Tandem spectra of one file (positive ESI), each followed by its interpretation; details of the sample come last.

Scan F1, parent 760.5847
86.0965 21
184.0735 999 C5H15NO4P+
185.0768 24
ID: Lipid PC 34:1 (C42H82NO8P, [M+H]+); chains and positions are not fixed. Estimated probability 0.94.

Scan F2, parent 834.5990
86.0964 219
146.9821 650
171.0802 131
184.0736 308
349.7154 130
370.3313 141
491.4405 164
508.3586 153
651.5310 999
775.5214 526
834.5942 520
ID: Unassigned.

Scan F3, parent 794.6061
86.0963 36
132.1383 86 C7H18NO+
184.0735 999 C5H15NO4P+
653.5479 98
794.5983 32 C46H85NO7P+ (precursor)
ID: Lipid: PC O-38:5 (C46H84NO7P, [M+H]+). Sum composition; the individual chains are not resolved.

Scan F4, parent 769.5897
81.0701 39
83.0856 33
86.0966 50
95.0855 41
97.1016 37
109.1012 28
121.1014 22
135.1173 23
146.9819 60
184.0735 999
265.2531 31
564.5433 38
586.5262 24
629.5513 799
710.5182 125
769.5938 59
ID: No annotation.

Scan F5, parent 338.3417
69.0701 130 C5H9+
71.0857 117 C5H11+
81.0699 112 C6H9+
83.0856 220 C6H11+
85.1014 82 C6H13+
95.0855 168 C7H11+
97.1015 193 C7H13+
109.1013 136 C8H13+
111.1168 90 C8H15+
114.0914 88 C6H12NO+
121.1007 71 C9H13+
128.1071 92 C7H14NO+
135.1169 158 C10H15+
149.1329 118 C11H17+
163.1483 101 C12H19+
303.3050 321 C22H39+
321.3145 333 C22H41O+
338.3418 999 C22H44NO+ (precursor)
ID: FA 22:1 amide, C22H43NO, [M+H]+ (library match).

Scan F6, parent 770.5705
86.0965 21
184.0735 999 C5H15NO4P+
629.5511 318 C41H73O4+
ID: Composition C43H81NO8P+; not identified further. Estimated probability 1.00.

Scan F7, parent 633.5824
56.9268 44
57.0703 222 C4H9+
68.0298 49
69.0701 112 C5H9+
71.0857 141 C5H11+
83.0857 61 C6H11+
95.0859 231 C7H11+
97.1012 140 C7H13+
109.1015 81 C8H13+
123.1167 67 C9H15+
130.9090 57
293.2832 68 C20H37O+
343.6976 59
526.0212 61
633.5839 999 C41H77O4+ (precursor)
ID: Best ion formula, uncertain: C41H77O4+. Estimated probability 0.81.

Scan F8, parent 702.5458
59.0495 72 C3H7O+
74.0810 83
83.0858 108 C6H11+
177.1870 119
184.0744 110 C5H15NO4P+
199.8577 99
242.8094 91
278.7585 108
303.9080 100
311.2572 420 C19H35O3+
313.2744 569 C19H37O3+
339.2895 999 C21H39O3+
364.2620 188 C18H39NO4P+
390.2778 161 C20H41NO4P+
501.5777 104
502.2295 110
ID: Composition C39H77NO7P+; not identified further. Estimated probability 1.00.

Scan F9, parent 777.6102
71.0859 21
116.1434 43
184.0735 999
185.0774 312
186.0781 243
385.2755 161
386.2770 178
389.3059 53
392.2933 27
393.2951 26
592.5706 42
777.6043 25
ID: No confident match or formula.

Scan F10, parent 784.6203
86.0966 26
184.0735 999 C5H15NO4P+
784.6097 27
ID: Ion C45H87NO7P+, likely [M+H]+ of C45H86NO7P; structure open. Estimated probability 0.92.

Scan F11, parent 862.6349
68.9382 60
86.0044 60
96.0223 62
184.0736 999 C5H15NO4P+
266.2840 66 C18H36N+
331.1389 69
359.7060 67
408.2564 78
416.7297 84
679.5596 96
ID: Level 3: PC 42:6 | C50H88NO8P | [M+H]+.

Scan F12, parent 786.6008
184.0735 999 C5H15NO4P+
786.6003 27 C44H85NO8P+ (precursor)
ID: Composition C44H85NO8P+; not identified further. Class: Glycerophospholipids. Estimated probability 1.00.

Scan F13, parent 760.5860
184.0736 999 C5H15NO4P+
760.5856 28 C42H83NO8P+ (precursor)
ID: Ion C42H83NO8P+, likely [M+H]+ of C42H82NO8P; structure open. Estimated probability 0.95.

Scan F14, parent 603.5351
69.0700 118 C5H9+
81.0699 191 C6H9+
83.0857 95 C6H11+
95.0857 357 C7H11+
97.1015 166 C7H13+
109.1011 121 C8H13+
135.1175 83 C10H15+
162.8817 76
244.2154 87
447.9690 85
603.5350 999 C39H71O4+ (precursor)
ID: Best ion formula, uncertain: C39H71O4+.

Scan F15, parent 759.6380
184.0735 999 C5H15NO4P+
ID: Lipid SM 38:1;O2 (C43H87N2O6P, [M+H]+); chains and positions are not fixed. Estimated probability 1.00.

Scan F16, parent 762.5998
86.0964 20
184.0735 999 C5H15NO4P+
762.6000 33 C42H85NO8P+ (precursor)
ID: Ion C42H85NO8P+, likely [M+H]+ of C42H84NO8P; structure open. Estimated probability 1.00.

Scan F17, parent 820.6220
86.0960 22
141.9419 31
184.0735 999 C5H15NO4P+
273.2368 23
275.3268 23
395.3548 34
679.5662 179
ID: Lipid: PC O-40:6 (C48H86NO7P, [M+H]+). Sum composition; the individual chains are not resolved.

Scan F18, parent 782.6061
184.0735 999 C5H15NO4P+
641.5480 54 C42H73O4+
ID: Composition C45H85NO7P+; not identified further. Class: Glycerophospholipids. Estimated probability 0.98.

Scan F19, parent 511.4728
57.0704 730 C4H9+
61.9057 44
71.0858 999 C5H11+
85.1013 676 C6H13+
99.1170 240 C7H15+
101.0600 119 C5H9O2+
111.0442 332 C6H7O2+
111.1171 63 C8H15+
113.1325 60 C8H17+
127.1485 113 C9H19+
129.0547 914 C6H9O3+
147.0658 119 C6H11O4+
183.1030 67
235.7700 67
237.2778 71
ID: Composition C32H63O4+; not identified further. Estimated probability 0.98.

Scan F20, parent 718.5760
184.0735 999 C5H15NO4P+
577.5195 224 C37H69O4+
718.5744 33 C40H81NO7P+ (precursor)
ID: ether phosphatidylcholine; PC O-32:1; C40H80NO7P; [M+H]+.

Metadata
Source: Homo sapiens
Mass spectrometer: Thermo Q Exactive Orbitrap
Preparation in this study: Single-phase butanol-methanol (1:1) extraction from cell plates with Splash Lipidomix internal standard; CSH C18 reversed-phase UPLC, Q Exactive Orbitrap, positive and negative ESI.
Study design: Lipidomics of LNCaP AI prostate cancer cells, with THEM6 knockout clones studied against control cells. Runs are labelled T0, T1 and T7 across three independent experiments, and in positive and negative polarity.
Extract: butanol-methanol (1:1)
Strain: LNCaP AI
Method: positive polarity, reversed-phase C18
Material: LNCaP AI cells
Project: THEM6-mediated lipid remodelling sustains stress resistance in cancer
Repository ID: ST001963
